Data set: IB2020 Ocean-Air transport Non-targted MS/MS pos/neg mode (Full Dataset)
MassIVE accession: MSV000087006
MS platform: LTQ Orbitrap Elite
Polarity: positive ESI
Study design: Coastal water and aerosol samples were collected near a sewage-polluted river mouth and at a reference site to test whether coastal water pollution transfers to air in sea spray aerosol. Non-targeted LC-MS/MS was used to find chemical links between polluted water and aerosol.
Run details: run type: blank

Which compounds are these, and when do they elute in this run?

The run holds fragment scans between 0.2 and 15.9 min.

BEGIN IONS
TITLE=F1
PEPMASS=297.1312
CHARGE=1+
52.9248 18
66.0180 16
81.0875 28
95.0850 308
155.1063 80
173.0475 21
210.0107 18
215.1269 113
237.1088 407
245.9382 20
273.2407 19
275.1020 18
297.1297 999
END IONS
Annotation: C13H22NaO6+; most likely C13H22O6 as [M+Na]+. No structure assigned. Estimated probability 0.99. Eluted at 7.0 min.
Fragment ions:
m/z 95.0850 C7H11+
m/z 155.1063 C9H15O2+
m/z 215.1269 C11H19O4+ loss of C2H3NaO2
m/z 237.1088 C11H18NaO4+ loss of C2H4O2
m/z 297.1297 C13H22NaO6+ (precursor)
Structure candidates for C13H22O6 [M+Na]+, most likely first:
4,7-diacetyloxyheptyl acetate, CC(=O)OCCCC(CCCOC(C)=O)OC(C)=O: 0.04
2,2-bis(acetyloxymethyl)pentyl acetate, CCCC(COC(C)=O)(COC(C)=O)COC(C)=O: 0.04
(3,5-diacetyloxy-2,4-dimethylpentyl) acetate, CC(=O)OCC(C)C(OC(C)=O)C(C)COC(C)=O: 0.04
CCCCC(OC(C)=O)C(COC(C)=O)OC(C)=O (in silico): 0.03
none of these: 0.85

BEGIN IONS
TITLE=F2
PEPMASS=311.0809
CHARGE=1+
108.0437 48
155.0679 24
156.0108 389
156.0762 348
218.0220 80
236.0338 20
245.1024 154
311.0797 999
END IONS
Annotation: Level 2: Sulfadimethoxine | C12H14N4O4S | [M+H]+ | COc1cc(NS(=O)(=O)c2ccc(N)cc2)nc(OC)n1. Eluted at 5.3 min.
Fragment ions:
m/z 108.0437 C6H6NO+
m/z 156.0108 C6H6NO2S+ from *S(=O)(=O)c1ccc(N)cc1
m/z 156.0762 C6H10N3O2+ from *Nc1cc(OC)nc(OC)n1
m/z 218.0220 C6H8N3O4S+ from *S(=O)(=O)Nc1cc(OC)nc(OC)n1
m/z 245.1024 C12H13N4O2+ loss of H2O2S
m/z 311.0797 C12H15N4O4S+ (precursor)

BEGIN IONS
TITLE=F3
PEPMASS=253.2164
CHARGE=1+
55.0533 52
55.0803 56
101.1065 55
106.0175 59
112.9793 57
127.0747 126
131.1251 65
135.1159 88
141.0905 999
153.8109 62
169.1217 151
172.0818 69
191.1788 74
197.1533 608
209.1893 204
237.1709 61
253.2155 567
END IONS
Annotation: Composition C16H29O2+; not identified further. Estimated probability 0.99. Eluted at 8.6 min.
Fragment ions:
m/z 55.0533 C4H7+
m/z 127.0747 C7H11O2+
m/z 135.1159 C10H15+
m/z 141.0905 C8H13O2+
m/z 169.1217 C10H17O2+ loss of C6H12
m/z 191.1788 C14H23+ loss of C2H6O2
m/z 197.1533 C12H21O2+ loss of C4H8
m/z 209.1893 C14H25O+ loss of C2H4O
m/z 253.2155 C16H29O2+ (precursor)

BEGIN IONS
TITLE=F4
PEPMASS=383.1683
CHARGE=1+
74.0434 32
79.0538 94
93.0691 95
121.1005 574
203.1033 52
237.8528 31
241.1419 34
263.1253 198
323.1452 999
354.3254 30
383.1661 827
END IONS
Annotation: C17H28NaO8+; most likely C17H28O8 as [M+Na]+. No structure assigned. Estimated probability 0.99. Eluted at 7.6 min.
Fragment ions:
m/z 79.0538 C6H7+
m/z 93.0691 C7H9+
m/z 121.1005 C9H13+
m/z 203.1033 C11H16NaO2+
m/z 323.1452 C15H24NaO6+ loss of C2H4O2
m/z 383.1661 C17H28NaO8+ (precursor)
Structure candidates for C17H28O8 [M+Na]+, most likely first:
[5-acetyloxy-3,3-bis(2-acetyloxyethyl)pentyl] acetate, CC(=O)OCCC(CCOC(C)=O)(CCOC(C)=O)CCOC(C)=O: 0.24
4,6,8-triacetyloxynonan-2-yl acetate, CC(=O)OC(C)CC(CC(CC(C)OC(C)=O)OC(C)=O)OC(C)=O: 0.17
[(2R,3R,4R,5S)-3,4,5-triacetyloxynonan-2-yl] acetate, CCCCC(OC(C)=O)C(OC(C)=O)C(OC(C)=O)C(C)OC(C)=O: 0.06
[(2S,3S,4R)-2,3,4-triacetyloxynonyl] acetate, CCCCCC(OC(C)=O)C(OC(C)=O)C(COC(C)=O)OC(C)=O: 0.04
none of these: 0.49

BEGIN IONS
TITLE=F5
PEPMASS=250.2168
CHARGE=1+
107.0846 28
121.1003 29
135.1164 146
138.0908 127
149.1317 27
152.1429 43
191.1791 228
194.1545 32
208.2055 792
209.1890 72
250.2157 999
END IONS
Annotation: Composition C16H28NO+; not identified further. Estimated probability 0.99. Eluted at 8.3 min.
Fragment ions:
m/z 135.1164 C10H15+
m/z 138.0908 C8H12NO+
m/z 152.1429 C10H18N+ loss of C6H10O
m/z 191.1791 C14H23+ loss of C2H5NO
m/z 194.1545 C12H20NO+ loss of C4H8
m/z 208.2055 C14H26N+ loss of C2H2O
m/z 209.1890 C14H25O+ loss of C2H3N
m/z 250.2157 C16H28NO+ (precursor)

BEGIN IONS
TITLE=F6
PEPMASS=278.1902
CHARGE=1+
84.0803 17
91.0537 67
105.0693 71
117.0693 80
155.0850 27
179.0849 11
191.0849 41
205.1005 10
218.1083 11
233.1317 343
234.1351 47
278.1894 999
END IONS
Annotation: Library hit: Amitriptyline; C20H23N; [M+H]+; CN(C)CCC=C1c2ccccc2CCc2ccccc21. Eluted at 6.3 min.
Fragment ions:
m/z 84.0803 C5H10N+
m/z 91.0537 C7H7+ benzyl/tropylium
m/z 105.0693 C8H9+
m/z 117.0693 C9H9+
m/z 155.0850 C12H11+
m/z 179.0849 C14H11+ loss of C6H13N
m/z 191.0849 C15H11+ loss of C5H13N
m/z 205.1005 C16H13+ from *C=C1c2ccccc2CCc2ccccc21
m/z 233.1317 C18H17+ loss of C2H7N
m/z 278.1894 C20H24N+ (precursor)

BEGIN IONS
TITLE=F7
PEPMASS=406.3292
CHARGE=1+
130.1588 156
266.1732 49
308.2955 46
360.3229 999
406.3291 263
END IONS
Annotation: Best ion formula, uncertain: C25H44NO3+. Estimated probability 0.85. Eluted at 10.9 min.
Fragment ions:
m/z 130.1588 C8H20N+
m/z 266.1732 C15H24NO3+
m/z 308.2955 C20H38NO+ loss of C5H6O2
m/z 360.3229 C24H42NO+ loss of CH2O2
m/z 406.3291 C25H44NO3+ (precursor)
Structure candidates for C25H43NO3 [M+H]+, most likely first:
2-(1-methyl-4-octadecanoylpyrrol-2-yl)acetic acid, CCCCCCCCCCCCCCCCCC(=O)c1cc(CC(=O)O)n(C)c1: 0.11
2-(hexadecylamino)-3-(4-hydroxyphenyl)propanoic acid, CCCCCCCCCCCCCCCCNC(Cc1ccc(O)cc1)C(=O)O: 0.05
none of these: 0.84

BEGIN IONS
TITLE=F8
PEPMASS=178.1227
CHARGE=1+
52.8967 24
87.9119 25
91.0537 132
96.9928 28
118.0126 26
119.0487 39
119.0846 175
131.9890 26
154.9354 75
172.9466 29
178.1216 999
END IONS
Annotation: Composition C11H16NO+; not identified further. Estimated probability 0.97. Eluted at 0.7 min.
Fragment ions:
m/z 91.0537 C7H7+ loss of C4H9NO
m/z 119.0487 C8H7O+ loss of C3H9N
m/z 119.0846 C9H11+ loss of C2H5NO
m/z 178.1216 C11H16NO+ (precursor)

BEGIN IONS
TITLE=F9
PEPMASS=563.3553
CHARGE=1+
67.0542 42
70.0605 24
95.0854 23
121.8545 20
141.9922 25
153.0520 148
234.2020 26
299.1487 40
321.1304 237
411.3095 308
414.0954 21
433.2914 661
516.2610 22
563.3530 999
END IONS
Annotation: C30H52NaO8+; most likely C30H52O8 as [M+Na]+. No structure assigned. Estimated probability 0.98. Eluted at 10.9 min.
Fragment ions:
m/z 67.0542 C5H7+
m/z 153.0520 C6H10NaO3+
m/z 299.1487 C15H23O6+
m/z 321.1304 C15H22NaO6+
m/z 563.3530 C30H52NaO8+ (precursor)
